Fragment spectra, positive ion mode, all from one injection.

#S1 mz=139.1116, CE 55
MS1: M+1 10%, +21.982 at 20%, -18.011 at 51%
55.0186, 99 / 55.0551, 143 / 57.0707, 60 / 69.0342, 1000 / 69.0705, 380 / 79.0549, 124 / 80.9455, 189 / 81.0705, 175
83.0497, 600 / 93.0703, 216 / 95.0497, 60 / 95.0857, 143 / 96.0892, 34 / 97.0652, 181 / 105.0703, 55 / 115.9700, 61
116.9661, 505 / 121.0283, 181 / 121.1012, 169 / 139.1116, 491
Ion C9H15O+, likely [M+H]+ of C9H14O; structure open. It comes off at 1166 s.
Fragment ions: 55.0186: C3H3O+ (C6H12 lost); 55.0551: C4H7+ (C5H8O lost); 57.0707: C4H9+ (C5H6O lost); 69.0342: C4H5O+ (C5H10 lost); 69.0705: C5H9+ (C4H6O lost); 79.0549: C6H7+ (C3H8O lost); 81.0705: C6H9+ (C3H6O lost); 83.0497: C5H7O+ (C4H8 lost); 93.0703: C7H9+ (C2H6O lost); 95.0497: C6H7O+ (C3H8 lost); 95.0857: C7H11+ (C2H4O lost); 97.0652: C6H9O+ (C3H6 lost); 105.0703: C8H9+ (CH6O lost); 121.1012: C9H13+ (H2O lost); 139.1116: C9H15O+ precursor

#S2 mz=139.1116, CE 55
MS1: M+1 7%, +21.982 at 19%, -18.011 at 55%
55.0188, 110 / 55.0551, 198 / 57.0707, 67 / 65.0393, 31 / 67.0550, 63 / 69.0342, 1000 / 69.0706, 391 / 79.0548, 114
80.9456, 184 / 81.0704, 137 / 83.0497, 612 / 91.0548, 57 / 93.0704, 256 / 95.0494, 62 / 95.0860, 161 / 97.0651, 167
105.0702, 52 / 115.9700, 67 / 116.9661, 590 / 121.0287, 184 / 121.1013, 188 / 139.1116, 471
Ion C9H15O+, likely [M+H]+ of C9H14O; structure open. It comes off at 1175 s.
Fragment ions: 55.0188: C3H3O+ (C6H12 lost); 55.0551: C4H7+ (C5H8O lost); 57.0707: C4H9+ (C5H6O lost); 67.0550: C5H7+ (C4H8O lost); 69.0342: C4H5O+ (C5H10 lost); 69.0706: C5H9+ (C4H6O lost); 79.0548: C6H7+ (C3H8O lost); 81.0704: C6H9+ (C3H6O lost); 83.0497: C5H7O+ (C4H8 lost); 91.0548: C7H7+ (C2H8O lost); 93.0704: C7H9+ (C2H6O lost); 95.0494: C6H7O+ (C3H8 lost); 95.0860: C7H11+ (C2H4O lost); 97.0651: C6H9O+ (C3H6 lost); 105.0702: C8H9+ (CH6O lost); 121.1013: C9H13+ (H2O lost); 139.1116: C9H15O+ precursor

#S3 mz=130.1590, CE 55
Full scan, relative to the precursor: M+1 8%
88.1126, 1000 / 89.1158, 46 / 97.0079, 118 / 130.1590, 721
The ion is C8H20N+. Likely class: Organonitrogen compounds. It comes off at 1178 s.
Fragment ions: 88.1126: C5H14N+ (C3H6 lost); 130.1590: C8H20N+ precursor

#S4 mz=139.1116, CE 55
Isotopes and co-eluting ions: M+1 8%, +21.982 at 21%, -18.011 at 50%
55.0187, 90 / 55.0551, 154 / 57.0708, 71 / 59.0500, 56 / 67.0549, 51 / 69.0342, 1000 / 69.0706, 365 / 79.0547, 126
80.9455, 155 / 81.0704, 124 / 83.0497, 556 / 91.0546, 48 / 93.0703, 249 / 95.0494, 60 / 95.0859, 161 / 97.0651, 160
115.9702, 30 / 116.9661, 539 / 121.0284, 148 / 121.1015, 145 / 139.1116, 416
Ion C9H15O+, likely [M+H]+ of C9H14O; structure open. It comes off at 1185 s.
Fragment ions: 55.0187: C3H3O+ (C6H12 lost); 55.0551: C4H7+ (C5H8O lost); 57.0708: C4H9+ (C5H6O lost); 59.0500: C3H7O+ (C6H8 lost); 67.0549: C5H7+ (C4H8O lost); 69.0342: C4H5O+ (C5H10 lost); 69.0706: C5H9+ (C4H6O lost); 79.0547: C6H7+ (C3H8O lost); 81.0704: C6H9+ (C3H6O lost); 83.0497: C5H7O+ (C4H8 lost); 91.0546: C7H7+ (C2H8O lost); 93.0703: C7H9+ (C2H6O lost); 95.0494: C6H7O+ (C3H8 lost); 95.0859: C7H11+ (C2H4O lost); 97.0651: C6H9O+ (C3H6 lost); 121.1015: C9H13+ (H2O lost); 139.1116: C9H15O+ precursor

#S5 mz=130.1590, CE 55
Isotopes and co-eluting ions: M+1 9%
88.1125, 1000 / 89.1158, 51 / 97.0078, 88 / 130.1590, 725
The ion is C8H20N+. Likely class: Organonitrogen compounds. It comes off at 1187 s.
Fragment ions: 88.1125: C5H14N+ (C3H6 lost); 130.1590: C8H20N+ precursor

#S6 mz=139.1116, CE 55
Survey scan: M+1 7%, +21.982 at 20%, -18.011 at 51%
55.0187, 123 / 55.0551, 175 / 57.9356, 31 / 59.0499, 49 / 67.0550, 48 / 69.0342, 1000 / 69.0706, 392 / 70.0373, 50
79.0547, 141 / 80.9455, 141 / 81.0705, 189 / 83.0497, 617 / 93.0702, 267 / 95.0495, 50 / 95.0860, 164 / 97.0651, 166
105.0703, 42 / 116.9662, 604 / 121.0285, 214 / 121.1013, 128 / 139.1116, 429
Ion C9H15O+, likely [M+H]+ of C9H14O; structure open. It comes off at 1195 s.
Fragment ions: 55.0187: C3H3O+ (C6H12 lost); 55.0551: C4H7+ (C5H8O lost); 59.0499: C3H7O+ (C6H8 lost); 67.0550: C5H7+ (C4H8O lost); 69.0342: C4H5O+ (C5H10 lost); 69.0706: C5H9+ (C4H6O lost); 79.0547: C6H7+ (C3H8O lost); 81.0705: C6H9+ (C3H6O lost); 83.0497: C5H7O+ (C4H8 lost); 93.0702: C7H9+ (C2H6O lost); 95.0495: C6H7O+ (C3H8 lost); 95.0860: C7H11+ (C2H4O lost); 97.0651: C6H9O+ (C3H6 lost); 105.0703: C8H9+ (CH6O lost); 121.1013: C9H13+ (H2O lost); 139.1116: C9H15O+ precursor

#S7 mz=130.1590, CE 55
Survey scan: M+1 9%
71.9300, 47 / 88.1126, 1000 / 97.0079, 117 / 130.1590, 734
The ion is C8H20N+. Likely class: Organonitrogen compounds. It comes off at 1197 s.
Fragment ions: 88.1126: C5H14N+ (C3H6 lost); 130.1590: C8H20N+ precursor

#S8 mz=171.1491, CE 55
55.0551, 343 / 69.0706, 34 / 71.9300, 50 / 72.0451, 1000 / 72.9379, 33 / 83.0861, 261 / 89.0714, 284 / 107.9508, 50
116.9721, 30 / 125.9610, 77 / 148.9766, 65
Ion C9H19N2O+, likely [M+H]+ of C9H18N2O; structure open. It comes off at 1203 s.
Fragment ions: 55.0551: C4H7+; 72.0451: C3H6NO+ (C6H13N lost); 83.0861: C6H11+ (C3H8N2O lost); 89.0714: C3H9N2O+ (C6H10 lost)
Ranked candidates for C9H18N2O [M+H]+: 3-Cyclohexyl-1,1-dimethylurea, CN(C)C(=O)NC1CCCCC1 (0.26); not listed (0.74)

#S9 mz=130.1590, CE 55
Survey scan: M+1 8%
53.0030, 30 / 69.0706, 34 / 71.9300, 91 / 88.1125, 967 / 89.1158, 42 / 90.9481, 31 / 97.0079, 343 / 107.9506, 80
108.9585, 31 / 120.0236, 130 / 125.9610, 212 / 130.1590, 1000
The ion is C8H20N+. It comes off at 1218 s.
Fragment ions: 88.1125: C5H14N+ (C3H6 lost); 130.1590: C8H20N+ precursor

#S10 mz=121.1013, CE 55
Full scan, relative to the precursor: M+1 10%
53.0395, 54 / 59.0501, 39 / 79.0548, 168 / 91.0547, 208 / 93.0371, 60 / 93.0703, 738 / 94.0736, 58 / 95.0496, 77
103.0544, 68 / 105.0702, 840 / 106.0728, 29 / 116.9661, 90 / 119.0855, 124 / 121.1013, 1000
The ion is C9H13+. Likely class: Benzene and substituted derivatives. It comes off at 1219 s.
Fragment ions: 53.0395: C4H5+ (C5H8 lost); 79.0548: C6H7+ (C3H6 lost); 91.0547: C7H7+ (C2H6 lost); 93.0703: C7H9+ (C2H4 lost); 105.0702: C8H9+ (CH4 lost); 121.1013: C9H13+ precursor

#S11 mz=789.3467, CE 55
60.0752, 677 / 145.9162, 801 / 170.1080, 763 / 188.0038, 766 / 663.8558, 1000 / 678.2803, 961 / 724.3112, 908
Unknown. It comes off at 1252 s.

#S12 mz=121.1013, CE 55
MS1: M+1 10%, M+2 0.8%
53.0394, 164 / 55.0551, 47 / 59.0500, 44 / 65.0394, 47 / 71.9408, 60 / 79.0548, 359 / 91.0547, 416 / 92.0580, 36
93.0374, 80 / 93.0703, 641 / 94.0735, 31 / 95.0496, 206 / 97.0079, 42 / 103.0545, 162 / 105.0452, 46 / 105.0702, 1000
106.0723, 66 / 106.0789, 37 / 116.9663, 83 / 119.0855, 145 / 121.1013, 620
The ion is C9H13+. Likely class: Benzene and substituted derivatives. It comes off at 1295 s.
Fragment ions: 53.0394: C4H5+ (C5H8 lost); 55.0551: C4H7+ (C5H6 lost); 65.0394: C5H5+ (C4H8 lost); 79.0548: C6H7+ (C3H6 lost); 91.0547: C7H7+ (C2H6 lost); 93.0703: C7H9+ (C2H4 lost); 105.0702: C8H9+ (CH4 lost); 121.1013: C9H13+ precursor

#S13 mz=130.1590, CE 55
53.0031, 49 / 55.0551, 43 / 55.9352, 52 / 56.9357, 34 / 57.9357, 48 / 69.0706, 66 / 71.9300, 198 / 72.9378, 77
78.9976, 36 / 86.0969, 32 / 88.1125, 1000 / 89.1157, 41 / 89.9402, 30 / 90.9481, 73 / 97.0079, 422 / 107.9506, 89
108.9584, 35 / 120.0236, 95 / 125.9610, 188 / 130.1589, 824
The ion is C8H20N+. Likely class: Organonitrogen compounds. It comes off at 1318 s.
Fragment ions: 55.0551: C4H7+ (C4H13N lost); 69.0706: C5H9+ (C3H11N lost); 88.1125: C5H14N+ (C3H6 lost); 130.1589: C8H20N+ precursor

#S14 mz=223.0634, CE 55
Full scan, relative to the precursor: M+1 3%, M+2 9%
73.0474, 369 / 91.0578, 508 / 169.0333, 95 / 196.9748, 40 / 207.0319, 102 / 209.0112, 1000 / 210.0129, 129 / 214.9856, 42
Unassigned. It comes off at 1320 s.

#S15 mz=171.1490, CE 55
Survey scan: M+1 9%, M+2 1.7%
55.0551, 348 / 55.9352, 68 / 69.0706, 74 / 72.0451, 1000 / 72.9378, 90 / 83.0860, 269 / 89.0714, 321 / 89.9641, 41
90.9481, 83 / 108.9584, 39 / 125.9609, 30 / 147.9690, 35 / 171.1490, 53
Ion C9H19N2O+, likely [M+H]+ of C9H18N2O; structure open. It comes off at 1324 s.
Fragment ions: 55.0551: C4H7+; 69.0706: C5H9+; 72.0451: C3H6NO+ (C6H13N lost); 83.0860: C6H11+ (C3H8N2O lost); 89.0714: C3H9N2O+ (C6H10 lost); 171.1490: C9H19N2O+ precursor
Ranked candidates for C9H18N2O [M+H]+: 3-Cyclohexyl-1,1-dimethylurea, CN(C)C(=O)NC1CCCCC1 (0.25); not listed (0.75)

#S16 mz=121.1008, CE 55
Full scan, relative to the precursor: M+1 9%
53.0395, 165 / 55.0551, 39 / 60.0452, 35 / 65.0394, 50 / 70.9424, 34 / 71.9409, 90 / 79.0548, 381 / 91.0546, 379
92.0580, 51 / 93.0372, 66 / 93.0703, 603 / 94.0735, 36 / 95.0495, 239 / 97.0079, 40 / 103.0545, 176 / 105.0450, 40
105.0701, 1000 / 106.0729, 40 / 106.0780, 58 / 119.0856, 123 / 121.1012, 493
The ion is C9H13+. Likely class: Benzene and substituted derivatives. It comes off at 1324 s.
Fragment ions: 53.0395: C4H5+ (C5H8 lost); 65.0394: C5H5+ (C4H8 lost); 79.0548: C6H7+ (C3H6 lost); 91.0546: C7H7+ (C2H6 lost); 93.0703: C7H9+ (C2H4 lost); 105.0701: C8H9+ (CH4 lost); 121.1012: C9H13+ precursor

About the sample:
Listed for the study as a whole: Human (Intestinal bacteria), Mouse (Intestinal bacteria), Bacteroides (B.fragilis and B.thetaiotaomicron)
Instrument: Thermo Q-Exactive HF
Preparation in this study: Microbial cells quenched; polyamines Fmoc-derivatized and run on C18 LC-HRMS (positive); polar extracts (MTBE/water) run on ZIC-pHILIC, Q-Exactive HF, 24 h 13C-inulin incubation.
Time: 24 h
Material: culture medium supernatant
Method: Fmoc-derivatization-LC-HRMS
Treatment: 13C-labelled inulin tracer
Title: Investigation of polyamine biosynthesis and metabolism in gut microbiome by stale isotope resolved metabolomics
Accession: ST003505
